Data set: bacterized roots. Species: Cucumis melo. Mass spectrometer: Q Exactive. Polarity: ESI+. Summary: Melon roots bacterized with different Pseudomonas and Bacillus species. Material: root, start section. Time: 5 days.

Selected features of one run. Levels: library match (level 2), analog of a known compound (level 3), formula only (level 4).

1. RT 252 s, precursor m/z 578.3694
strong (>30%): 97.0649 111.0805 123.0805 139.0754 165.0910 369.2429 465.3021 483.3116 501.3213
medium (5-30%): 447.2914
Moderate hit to Cucurbitacin q1, CC(=O)OC(C)(C)C=CC(=O)C(C)(O)C1C(O)CC2(C)C3CC=C4C(CC(O)C(O)C4(C)C)C3(C)C(=O)CC12C; C32H48O8 as [M+NH4]+. The formula is firmer than the structure. Compound class: Lipids and lipid-like molecules / Steroids and steroid derivatives.
Peak assignments: 97.0649 C6H9O+ | 111.0805 C7H11O+ | 123.0805 C8H11O+ | 139.0754 C8H11O2+ | 447.2914 C30H39O3+ (loss of C2H13NO5) | 465.3021 C30H41O4+ (loss of C2H11NO4) | 483.3116 C30H43O5+ (loss of C2H9NO3) | 501.3213 C30H45O6+ (loss of C2H7NO2)

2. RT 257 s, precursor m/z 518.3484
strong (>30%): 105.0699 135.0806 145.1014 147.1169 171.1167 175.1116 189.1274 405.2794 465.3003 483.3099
The ion is C30H48NO6+. Estimated probability 0.99.
Peak assignments: 105.0699 C8H9+ | 135.0806 C9H11O+ | 145.1014 C11H13+ | 147.1169 C11H15+ | 171.1167 C13H15+ | 175.1116 C12H15O+ | 189.1274 C13H17O+ | 405.2794 C28H37O2+ (loss of C2H11NO4) | 465.3003 C30H41O4+ (loss of 2 H2O + NH3) | 483.3099 C30H43O5+ (loss of H2O + NH3)

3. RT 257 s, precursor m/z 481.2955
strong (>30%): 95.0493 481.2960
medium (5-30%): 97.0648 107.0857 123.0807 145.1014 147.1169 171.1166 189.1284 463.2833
The ion is C30H41O5+. Likely class: Steroids and steroid derivatives. Estimated probability 1.00.
Peak assignments: 95.0493 C6H7O+ | 97.0648 C6H9O+ | 107.0857 C8H11+ | 123.0807 C8H11O+ | 145.1014 C11H13+ | 147.1169 C11H15+ | 171.1166 C13H15+ | 189.1284 C13H17O+ | 463.2833 C30H39O4+ (loss of H2O) | 481.2960 C30H41O5+ precursor

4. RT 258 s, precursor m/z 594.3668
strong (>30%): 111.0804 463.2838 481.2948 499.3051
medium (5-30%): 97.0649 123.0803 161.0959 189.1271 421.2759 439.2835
Ion C32H52NO9+, likely [M+NH4]+ of C32H48O9; structure open. Likely class: Steroids and steroid derivatives. Estimated probability 0.97.
Peak assignments: 97.0649 C6H9O+ | 111.0804 C7H11O+ | 123.0803 C8H11O+ | 161.0959 C11H13O+ | 189.1271 C13H17O+ | 463.2838 C30H39O4+ (loss of C2H13NO5) | 481.2948 C30H41O5+ (loss of C2H11NO4) | 499.3051 C30H43O6+ (loss of C2H9NO3)
Ranked candidates for C32H48O9 [M+NH4]+: CC(=O)OC(C)(C)C=CC(=O)C(C)(O)C1C(O)CC2(C)C3C(O)C=C4C(CC(O)C(O)C4(C)C)C3(C)C(=O)CC12C (0.41) | CC(=O)OC1C(O)C(C(C)(O)C(=O)C=CC(C)(C)O)C2(C)CC(=O)C3(C)C4CC(O)C(O)C(C)(C)C4=CCC3C12C (0.04) | none of these (0.55)

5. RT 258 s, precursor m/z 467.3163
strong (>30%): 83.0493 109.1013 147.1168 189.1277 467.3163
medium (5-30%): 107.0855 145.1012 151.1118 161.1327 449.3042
The ion is C30H43O4+. Likely class: Steroids and steroid derivatives. Estimated probability 1.00.
Peak assignments: 83.0493 C5H7O+ | 107.0855 C8H11+ | 109.1013 C8H13+ | 145.1012 C11H13+ | 147.1168 C11H15+ | 151.1118 C10H15O+ | 161.1327 C12H17+ | 189.1277 C13H17O+ | 449.3042 C30H41O3+ (loss of H2O) | 467.3163 C30H43O4+ precursor

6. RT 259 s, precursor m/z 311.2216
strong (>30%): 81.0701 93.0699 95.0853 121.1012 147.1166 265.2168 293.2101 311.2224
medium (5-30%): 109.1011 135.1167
The ion is C18H31O4+. Estimated probability 1.00.
Peak assignments: 81.0701 C6H9+ | 93.0699 C7H9+ | 95.0853 C7H11+ | 109.1011 C8H13+ | 135.1167 C10H15+ (loss of C8H16O4) | 147.1166 C11H15+ (loss of C7H16O4) | 265.2168 C17H29O2+ (loss of CH2O2) | 293.2101 C18H29O3+ (loss of H2O) | 311.2224 C18H31O4+ precursor

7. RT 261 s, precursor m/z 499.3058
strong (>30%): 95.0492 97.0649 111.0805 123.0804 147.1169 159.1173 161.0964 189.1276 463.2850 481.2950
The ion is C30H43O6+. Likely class: Steroids and steroid derivatives. Estimated probability 1.00.
Peak assignments: 95.0492 C6H7O+ | 97.0649 C6H9O+ | 111.0805 C7H11O+ | 123.0804 C8H11O+ | 147.1169 C11H15+ | 159.1173 C12H15+ | 161.0964 C11H13O+ | 189.1276 C13H17O+ | 463.2850 C30H39O4+ (loss of 2 H2O) | 481.2950 C30H41O5+ (loss of H2O)

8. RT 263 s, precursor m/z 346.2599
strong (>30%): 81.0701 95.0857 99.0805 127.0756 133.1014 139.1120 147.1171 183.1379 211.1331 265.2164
Ion C18H36NO5+, likely [M+NH4]+ of C18H32O5; structure open. Estimated probability 0.95.
Peak assignments: 81.0701 C6H9+ | 95.0857 C7H11+ | 99.0805 C6H11O+ | 127.0756 C7H11O2+ | 133.1014 C10H13+ | 139.1120 C9H15O+ | 147.1171 C11H15+ (loss of C7H21NO5) | 183.1379 C11H19O2+ (loss of C7H17NO3) | 265.2164 C17H29O2+ (loss of CH7NO3)

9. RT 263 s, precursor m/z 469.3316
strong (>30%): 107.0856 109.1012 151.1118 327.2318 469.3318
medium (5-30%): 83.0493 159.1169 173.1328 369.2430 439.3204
The ion is C30H45O4+. Estimated probability 1.00.
Peak assignments: 83.0493 C5H7O+ | 107.0856 C8H11+ | 109.1012 C8H13+ | 151.1118 C10H15O+ | 159.1169 C12H15+ | 173.1328 C13H17+ | 327.2318 C22H31O2+ (loss of C8H14O2) | 369.2430 C24H33O3+ (loss of C6H12O) | 439.3204 C29H43O3+ (loss of CH2O) | 469.3318 C30H45O4+ precursor

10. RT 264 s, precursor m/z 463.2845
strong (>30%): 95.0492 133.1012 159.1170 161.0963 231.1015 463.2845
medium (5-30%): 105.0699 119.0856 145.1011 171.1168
The ion is C30H39O4+. Estimated probability 0.90.
Peak assignments: 95.0492 C6H7O+ | 105.0699 C8H9+ | 119.0856 C9H11+ | 133.1012 C10H13+ | 145.1011 C11H13+ | 159.1170 C12H15+ | 161.0963 C11H13O+ | 171.1168 C13H15+ | 231.1015 C14H15O3+ | 463.2845 C30H39O4+ precursor

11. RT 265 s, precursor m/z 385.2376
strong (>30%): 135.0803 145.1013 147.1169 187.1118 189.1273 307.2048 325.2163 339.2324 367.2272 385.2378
Ion formula probably C24H33O4+. Estimated probability 0.79.
Peak assignments: 135.0803 C9H11O+ | 145.1013 C11H13+ | 147.1169 C11H15+ | 187.1118 C13H15O+ (loss of C11H18O3) | 189.1273 C13H17O+ (loss of C11H16O3) | 307.2048 C22H27O+ (loss of C2H6O3) | 325.2163 C22H29O2+ (loss of C2H4O2) | 339.2324 C23H31O2+ (loss of CH2O2) | 367.2272 C24H31O3+ (loss of H2O) | 385.2378 C24H33O4+ precursor

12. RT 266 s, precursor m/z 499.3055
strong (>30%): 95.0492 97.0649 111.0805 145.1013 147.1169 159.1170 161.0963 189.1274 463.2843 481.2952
The ion is C30H43O6+. Likely class: Steroids and steroid derivatives. Estimated probability 1.00.
Peak assignments: 95.0492 C6H7O+ | 97.0649 C6H9O+ | 111.0805 C7H11O+ | 145.1013 C11H13+ | 147.1169 C11H15+ | 159.1170 C12H15+ | 161.0963 C11H13O+ | 189.1274 C13H17O+ | 463.2843 C30H39O4+ (loss of 2 H2O) | 481.2952 C30H41O5+ (loss of H2O)

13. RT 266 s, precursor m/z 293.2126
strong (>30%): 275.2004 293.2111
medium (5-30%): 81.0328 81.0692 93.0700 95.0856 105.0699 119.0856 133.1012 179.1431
The ion is C18H29O3+. Estimated probability 1.00.
Peak assignments: 81.0328 C5H5O+ | 81.0692 C6H9+ | 93.0700 C7H9+ | 95.0856 C7H11+ (loss of C11H18O3) | 105.0699 C8H9+ (loss of C10H20O3) | 119.0856 C9H11+ (loss of C9H18O3) | 133.1012 C10H13+ (loss of C8H16O3) | 179.1431 C12H19O+ (loss of C6H10O2) | 275.2004 C18H27O2+ (loss of H2O) | 293.2111 C18H29O3+ precursor

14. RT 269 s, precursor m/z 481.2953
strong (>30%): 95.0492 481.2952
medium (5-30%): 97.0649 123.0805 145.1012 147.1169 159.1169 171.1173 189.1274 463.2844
The ion is C30H41O5+. Likely class: Steroids and steroid derivatives. May be an in-source fragment. Estimated probability 1.00.
Peak assignments: 95.0492 C6H7O+ | 97.0649 C6H9O+ | 123.0805 C8H11O+ | 145.1012 C11H13+ | 147.1169 C11H15+ | 159.1169 C12H15+ | 171.1173 C13H15+ | 189.1274 C13H17O+ | 463.2844 C30H39O4+ (loss of H2O) | 481.2952 C30H41O5+ precursor

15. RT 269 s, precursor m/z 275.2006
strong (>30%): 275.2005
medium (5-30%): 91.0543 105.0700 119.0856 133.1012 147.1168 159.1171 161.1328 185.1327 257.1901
The ion is C18H27O2+. Likely class: Fatty Acyls. Estimated probability 1.00.
Peak assignments: 91.0543 C7H7+ (loss of C11H20O2) | 105.0700 C8H9+ (loss of C10H18O2) | 119.0856 C9H11+ (loss of C9H16O2) | 133.1012 C10H13+ (loss of C8H14O2) | 147.1168 C11H15+ (loss of C7H12O2) | 159.1171 C12H15+ (loss of C6H12O2) | 161.1328 C12H17+ (loss of C6H10O2) | 185.1327 C14H17+ (loss of C4H10O2) | 257.1901 C18H25O+ (loss of H2O) | 275.2005 C18H27O2+ precursor

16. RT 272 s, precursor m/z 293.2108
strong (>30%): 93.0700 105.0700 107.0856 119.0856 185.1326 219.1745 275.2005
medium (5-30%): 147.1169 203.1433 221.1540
The ion is C18H29O3+. Estimated probability 1.00.
Peak assignments: 93.0700 C7H9+ | 105.0700 C8H9+ (loss of C10H20O3) | 107.0856 C8H11+ (loss of C10H18O3) | 119.0856 C9H11+ (loss of C9H18O3) | 147.1169 C11H15+ (loss of C7H14O3) | 203.1433 C14H19O+ (loss of C4H10O2) | 219.1745 C15H23O+ (loss of C3H6O2) | 221.1540 C14H21O2+ (loss of C4H8O) | 275.2005 C18H27O2+ (loss of H2O)

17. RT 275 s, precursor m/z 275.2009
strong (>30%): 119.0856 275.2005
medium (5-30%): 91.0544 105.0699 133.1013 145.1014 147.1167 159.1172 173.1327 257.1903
The ion is C18H27O2+. Likely class: Fatty Acyls. Estimated probability 1.00.
Peak assignments: 91.0544 C7H7+ (loss of C11H20O2) | 105.0699 C8H9+ (loss of C10H18O2) | 119.0856 C9H11+ (loss of C9H16O2) | 133.1013 C10H13+ (loss of C8H14O2) | 145.1014 C11H13+ (loss of C7H14O2) | 147.1167 C11H15+ (loss of C7H12O2) | 159.1172 C12H15+ (loss of C6H12O2) | 173.1327 C13H17+ (loss of C5H10O2) | 257.1903 C18H25O+ (loss of H2O) | 275.2005 C18H27O2+ precursor

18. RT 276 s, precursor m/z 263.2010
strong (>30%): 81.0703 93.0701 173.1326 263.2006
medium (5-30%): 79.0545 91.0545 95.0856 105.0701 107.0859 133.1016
The ion is C17H27O2+. Estimated probability 1.00.
Peak assignments: 79.0545 C6H7+ (loss of C11H20O2) | 81.0703 C6H9+ (loss of C11H18O2) | 91.0545 C7H7+ (loss of C10H20O2) | 93.0701 C7H9+ (loss of C10H18O2) | 95.0856 C7H11+ (loss of C10H16O2) | 105.0701 C8H9+ (loss of C9H18O2) | 107.0859 C8H11+ (loss of C9H16O2) | 133.1016 C10H13+ (loss of C7H14O2) | 173.1326 C13H17+ (loss of C4H10O2) | 263.2006 C17H27O2+ precursor

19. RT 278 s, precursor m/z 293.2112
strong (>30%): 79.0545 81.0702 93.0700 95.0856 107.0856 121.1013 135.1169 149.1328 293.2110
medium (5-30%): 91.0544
The ion is C18H29O3+. Likely class: Fatty Acyls. Estimated probability 1.00.
Peak assignments: 79.0545 C6H7+ | 81.0702 C6H9+ | 91.0544 C7H7+ | 93.0700 C7H9+ | 95.0856 C7H11+ (loss of C11H18O3) | 107.0856 C8H11+ (loss of C10H18O3) | 135.1169 C10H15+ (loss of C8H14O3) | 149.1328 C11H17+ (loss of C7H12O3) | 293.2110 C18H29O3+ precursor

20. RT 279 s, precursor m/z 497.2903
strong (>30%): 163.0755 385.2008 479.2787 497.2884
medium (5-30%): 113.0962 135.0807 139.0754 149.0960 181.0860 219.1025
The ion is C30H41O6+. Likely class: Steroids and steroid derivatives. May be an in-source fragment. Estimated probability 1.00.
Peak assignments: 113.0962 C7H13O+ | 135.0807 C9H11O+ | 139.0754 C8H11O2+ | 149.0960 C10H13O+ | 163.0755 C10H11O2+ | 181.0860 C10H13O3+ | 219.1025 C13H15O3+ | 385.2008 C23H29O5+ (loss of C7H12O) | 479.2787 C30H39O5+ (loss of H2O) | 497.2884 C30H41O6+ precursor

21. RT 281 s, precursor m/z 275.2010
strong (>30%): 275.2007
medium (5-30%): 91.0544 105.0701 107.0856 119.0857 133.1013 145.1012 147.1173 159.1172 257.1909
The ion is C18H27O2+. Likely class: Fatty Acyls. Estimated probability 1.00.
Peak assignments: 91.0544 C7H7+ (loss of C11H20O2) | 105.0701 C8H9+ (loss of C10H18O2) | 107.0856 C8H11+ (loss of C10H16O2) | 119.0857 C9H11+ (loss of C9H16O2) | 133.1013 C10H13+ (loss of C8H14O2) | 145.1012 C11H13+ (loss of C7H14O2) | 147.1173 C11H15+ (loss of C7H12O2) | 159.1172 C12H15+ (loss of C6H12O2) | 257.1909 C18H25O+ (loss of H2O) | 275.2007 C18H27O2+ precursor

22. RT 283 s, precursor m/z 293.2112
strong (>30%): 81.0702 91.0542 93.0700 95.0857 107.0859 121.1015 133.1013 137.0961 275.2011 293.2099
The ion is C18H29O3+. Estimated probability 1.00.
Peak assignments: 81.0702 C6H9+ | 91.0542 C7H7+ | 93.0700 C7H9+ | 95.0857 C7H11+ (loss of C11H18O3) | 107.0859 C8H11+ (loss of C10H18O3) | 133.1013 C10H13+ (loss of C8H16O3) | 137.0961 C9H13O+ (loss of C9H16O2) | 275.2011 C18H27O2+ (loss of H2O) | 293.2099 C18H29O3+ precursor

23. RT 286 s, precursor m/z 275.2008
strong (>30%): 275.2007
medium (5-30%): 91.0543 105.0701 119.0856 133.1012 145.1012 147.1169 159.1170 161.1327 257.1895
The ion is C18H27O2+. Likely class: Fatty Acyls. Estimated probability 1.00.
Peak assignments: 91.0543 C7H7+ (loss of C11H20O2) | 105.0701 C8H9+ (loss of C10H18O2) | 119.0856 C9H11+ (loss of C9H16O2) | 133.1012 C10H13+ (loss of C8H14O2) | 145.1012 C11H13+ (loss of C7H14O2) | 147.1169 C11H15+ (loss of C7H12O2) | 159.1170 C12H15+ (loss of C6H12O2) | 161.1327 C12H17+ (loss of C6H10O2) | 257.1895 C18H25O+ (loss of H2O) | 275.2007 C18H27O2+ precursor

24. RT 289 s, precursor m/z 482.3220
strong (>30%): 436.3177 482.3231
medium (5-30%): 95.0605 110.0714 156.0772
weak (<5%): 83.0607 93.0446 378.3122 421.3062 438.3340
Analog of *NC(Cc1cnc[nH]1)C(=O)O with * = one 13:1 alkyl chain; mass difference +146.0579, +C6H10O4. That gives C25H43N3O6 ([M+H]+). The scaffold is a hypothesis.
Peak assignments: 83.0607 C4H7N2+ | 95.0605 C5H7N2+ | 110.0714 C5H8N3+ | 156.0772 C6H10N3O2+ | 436.3177 C24H42N3O4+ (loss of CH2O2) | 438.3340 C24H44N3O4+ (loss of CO2) | 482.3231 C25H44N3O6+ precursor

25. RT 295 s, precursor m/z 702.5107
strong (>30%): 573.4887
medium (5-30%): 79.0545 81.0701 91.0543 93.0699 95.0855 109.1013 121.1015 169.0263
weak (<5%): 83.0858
The ion is C38H73NO8P+. Likely class: Glycerophospholipids. Estimated probability 0.99.
Peak assignments: 79.0545 C6H7+ | 81.0701 C6H9+ | 83.0858 C6H11+ | 91.0543 C7H7+ | 93.0699 C7H9+ | 95.0855 C7H11+ | 109.1013 C8H13+ | 169.0263 C4H10O5P+ | 573.4887 C37H65O4+ (loss of CH8NO4P)

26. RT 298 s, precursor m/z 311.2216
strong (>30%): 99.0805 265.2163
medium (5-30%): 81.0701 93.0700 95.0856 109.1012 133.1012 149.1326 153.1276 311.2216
The ion is C18H31O4+. Estimated probability 1.00.
Peak assignments: 81.0701 C6H9+ | 93.0700 C7H9+ | 95.0856 C7H11+ | 99.0805 C6H11O+ | 109.1012 C8H13+ | 133.1012 C10H13+ (loss of C8H18O4) | 149.1326 C11H17+ (loss of C7H14O4) | 153.1276 C10H17O+ (loss of C8H14O3) | 265.2163 C17H29O2+ (loss of CH2O2) | 311.2216 C18H31O4+ precursor

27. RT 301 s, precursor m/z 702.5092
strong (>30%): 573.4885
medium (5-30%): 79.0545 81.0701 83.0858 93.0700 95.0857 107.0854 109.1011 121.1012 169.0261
The ion is C38H73NO8P+. Likely class: Glycerophospholipids. Estimated probability 0.99.
Peak assignments: 79.0545 C6H7+ | 81.0701 C6H9+ | 83.0858 C6H11+ | 93.0700 C7H9+ | 95.0857 C7H11+ | 107.0854 C8H11+ | 109.1011 C8H13+ | 169.0261 C4H10O5P+ | 573.4885 C37H65O4+ (loss of CH8NO4P)

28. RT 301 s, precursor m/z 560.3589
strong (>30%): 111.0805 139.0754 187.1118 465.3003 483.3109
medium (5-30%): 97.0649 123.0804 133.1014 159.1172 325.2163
Ion C32H50NO7+, likely [M+NH4]+ of C32H46O7; structure open. Likely class: Steroids and steroid derivatives. Estimated probability 0.99.
Peak assignments: 97.0649 C6H9O+ | 111.0805 C7H11O+ | 123.0804 C8H11O+ | 133.1014 C10H13+ | 139.0754 C8H11O2+ | 159.1172 C12H15+ | 187.1118 C13H15O+ | 325.2163 C22H29O2+ | 465.3003 C30H41O4+ (loss of C2H9NO3) | 483.3109 C30H43O5+ (loss of C2H7NO2)
Ranked candidates for C32H46O7 [M+NH4]+: CC(=O)OC(C)(C)C=CC(=O)C(C)(O)C1C(O)CC2(C)C3CC=C4C(C=C(O)CC4(C)C)C3(C)C(=O)CC12C (0.21) | CC(=O)OC(C)(C)C=CC(=O)C(C)(O)C1C(O)CC2(C)C3CC=C4C(C=C(O)C(=O)C4(C)C)C3(C)CCC12C (0.15) | 16-deoxycucurbitacin B, CC(=O)OC(C)(C)C=CC(=O)C(C)(O)C1CCC2(C)C3CC=C4C(CC(O)C(=O)C4(C)C)C3(C)C(=O)CC12C (0.10) | none of these (0.54)

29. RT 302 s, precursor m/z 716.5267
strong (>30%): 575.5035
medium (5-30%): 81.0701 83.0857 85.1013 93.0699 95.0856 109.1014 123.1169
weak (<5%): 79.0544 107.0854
[M+H]+ of PE 34:2, C39H74NO8P (rule-based lipid annotation). Sum composition; the individual chains are not resolved.
Peak assignments: 79.0544 C6H7+ | 81.0701 C6H9+ | 83.0857 C6H11+ | 85.1013 C6H13+ | 93.0699 C7H9+ | 95.0856 C7H11+ | 107.0854 C8H11+ | 109.1014 C8H13+ | 123.1169 C9H15+ | 575.5035 C37H67O4+ (loss of C2H8NO4P)

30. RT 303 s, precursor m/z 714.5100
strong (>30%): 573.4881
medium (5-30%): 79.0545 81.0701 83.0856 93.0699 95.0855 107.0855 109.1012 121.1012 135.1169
phosphatidylethanolamine; PE 34:3; C39H72NO8P; [M+H]+.
Peak assignments: 79.0545 C6H7+ | 81.0701 C6H9+ | 83.0856 C6H11+ | 93.0699 C7H9+ | 95.0855 C7H11+ | 107.0855 C8H11+ | 109.1012 C8H13+ | 135.1169 C10H15+ | 573.4881 C37H65O4+ (loss of C2H8NO4P)

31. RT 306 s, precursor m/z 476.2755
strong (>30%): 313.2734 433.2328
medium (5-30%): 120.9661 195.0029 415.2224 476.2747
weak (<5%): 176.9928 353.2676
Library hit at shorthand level: LPE 16:0 | C21H44NO7P | [M+Na]+. Belongs to lysophosphatidylethanolamine.
Peak assignments: 176.9928 C3H7NaO5P+ | 195.0029 C3H9NaO6P+ | 313.2734 C19H37O3+ (loss of C2H7NNaO4P) | 353.2676 C19H38NaO4+ (loss of C2H6NO3P) | 415.2224 C19H37NaO6P+ (loss of C2H7NO) | 433.2328 C19H39NaO7P+ (loss of C2H5N) | 476.2747 C21H44NNaO7P+ precursor

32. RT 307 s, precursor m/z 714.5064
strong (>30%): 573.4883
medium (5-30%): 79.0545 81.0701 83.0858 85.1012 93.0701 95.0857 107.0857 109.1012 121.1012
[M+H]+ of PE 34:3, C39H72NO8P (rule-based lipid annotation).
Peak assignments: 79.0545 C6H7+ | 81.0701 C6H9+ | 83.0858 C6H11+ | 85.1012 C6H13+ | 93.0701 C7H9+ | 95.0857 C7H11+ | 107.0857 C8H11+ | 109.1012 C8H13+ | 573.4883 C37H65O4+ (loss of C2H8NO4P)

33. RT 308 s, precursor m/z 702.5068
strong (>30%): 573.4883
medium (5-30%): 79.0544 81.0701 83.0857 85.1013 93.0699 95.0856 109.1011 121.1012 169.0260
The ion is C38H73NO8P+. Likely class: Glycerophospholipids. Estimated probability 0.99.
Peak assignments: 79.0544 C6H7+ | 81.0701 C6H9+ | 83.0857 C6H11+ | 85.1013 C6H13+ | 93.0699 C7H9+ | 95.0856 C7H11+ | 109.1011 C8H13+ | 169.0260 C4H10O5P+ | 573.4883 C37H65O4+ (loss of CH8NO4P)

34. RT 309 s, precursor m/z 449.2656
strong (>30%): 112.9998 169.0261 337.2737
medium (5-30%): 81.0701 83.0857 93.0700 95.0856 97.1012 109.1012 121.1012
Ion C22H42O7P+, likely [M+H]+ of C22H41O7P; structure open. Likely class: Glycerophospholipids. Estimated probability 0.97.
Peak assignments: 81.0701 C6H9+ | 83.0857 C6H11+ | 93.0700 C7H9+ | 95.0856 C7H11+ | 97.1012 C7H13+ | 109.1012 C8H13+ | 112.9998 CH6O4P+ | 169.0261 C4H10O5P+ | 337.2737 C21H37O3+ (loss of CH5O4P)
Ranked candidates for C22H41O7P [M+H]+: CCCCCC=CCC=CCCCCCCCC(=O)OCC(O)COP(=O)(O)OC (0.44) | CCCCCC=CCC=CCCCCCCCC(=O)OC(CO)COP(=O)(O)OC (in silico) (0.05) | none of these (0.51)

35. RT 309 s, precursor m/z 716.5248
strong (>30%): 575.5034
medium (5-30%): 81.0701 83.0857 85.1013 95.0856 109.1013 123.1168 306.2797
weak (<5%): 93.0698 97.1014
Lipid: PE 34:2 (C39H74NO8P, [M+H]+).
Peak assignments: 81.0701 C6H9+ | 83.0857 C6H11+ | 85.1013 C6H13+ | 93.0698 C7H9+ | 95.0856 C7H11+ | 97.1014 C7H13+ | 109.1013 C8H13+ | 123.1168 C9H15+ | 306.2797 C20H36NO+ | 575.5034 C37H67O4+ (loss of C2H8NO4P)

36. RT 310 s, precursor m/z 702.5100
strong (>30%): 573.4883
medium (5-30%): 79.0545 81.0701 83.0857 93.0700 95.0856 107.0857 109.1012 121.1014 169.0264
The ion is C38H73NO8P+. Likely class: Glycerophospholipids. Estimated probability 0.99.
Peak assignments: 79.0545 C6H7+ | 81.0701 C6H9+ | 83.0857 C6H11+ | 93.0700 C7H9+ | 95.0856 C7H11+ | 107.0857 C8H11+ | 109.1012 C8H13+ | 169.0264 C4H10O5P+ | 573.4883 C37H65O4+ (loss of CH8NO4P)

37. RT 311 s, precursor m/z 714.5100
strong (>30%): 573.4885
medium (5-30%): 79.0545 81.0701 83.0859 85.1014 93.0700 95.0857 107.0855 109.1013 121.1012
Lipid: PE 34:3 (C39H72NO8P, [M+H]+).
Peak assignments: 79.0545 C6H7+ | 81.0701 C6H9+ | 83.0859 C6H11+ | 85.1014 C6H13+ | 93.0700 C7H9+ | 95.0857 C7H11+ | 107.0855 C8H11+ | 109.1013 C8H13+ | 573.4885 C37H65O4+ (loss of C2H8NO4P)

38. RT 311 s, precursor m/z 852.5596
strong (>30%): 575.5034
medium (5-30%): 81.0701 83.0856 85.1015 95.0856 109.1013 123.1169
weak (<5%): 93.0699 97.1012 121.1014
Lipid: PI 34:2 (C43H79O13P, [M+NH4]+). Sum composition; the individual chains are not resolved.
Peak assignments: 81.0701 C6H9+ | 83.0856 C6H11+ | 85.1015 C6H13+ | 93.0699 C7H9+ | 95.0856 C7H11+ | 109.1013 C8H13+ | 123.1169 C9H15+ | 575.5034 C37H67O4+
